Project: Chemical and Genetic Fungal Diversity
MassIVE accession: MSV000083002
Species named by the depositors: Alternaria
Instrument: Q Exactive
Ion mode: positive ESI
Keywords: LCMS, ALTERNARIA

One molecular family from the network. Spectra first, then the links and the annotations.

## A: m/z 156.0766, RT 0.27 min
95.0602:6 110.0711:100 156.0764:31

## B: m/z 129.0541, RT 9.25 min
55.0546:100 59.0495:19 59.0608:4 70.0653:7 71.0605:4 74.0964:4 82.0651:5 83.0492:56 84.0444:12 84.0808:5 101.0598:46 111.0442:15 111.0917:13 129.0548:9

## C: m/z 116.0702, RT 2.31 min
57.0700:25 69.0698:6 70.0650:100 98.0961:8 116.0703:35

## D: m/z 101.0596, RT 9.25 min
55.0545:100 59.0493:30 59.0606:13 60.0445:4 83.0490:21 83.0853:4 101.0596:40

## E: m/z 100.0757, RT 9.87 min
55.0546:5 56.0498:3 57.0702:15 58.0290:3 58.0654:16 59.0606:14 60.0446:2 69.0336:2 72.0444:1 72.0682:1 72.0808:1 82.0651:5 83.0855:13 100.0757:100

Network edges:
C to A: +40.0064, +CN2
D to C: +15.0105, +HN
E to D: +0.9839, +O -HN
D to B: +27.9945, +CO

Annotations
A: [M+H]+ of C6H9N3O2: histidine, NC(Cc1c[nH]cn1)C(=O)O.
C: The ion is C5H10NO2+. Possibly formed in the source.
D: Losses: H2O (water) to 83.0490, CH2O2 (formic acid (or H2O + CO)) to 55.0545. 5-valerolactone, C5H8O2, [M+H]+, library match (level 2). SMILES O=C1CCCCO1
E: The ion is C5H10NO+.
B: C6H9O3+; most likely C6H8O3 as [M+H]+. No structure assigned. Class: Lactones.
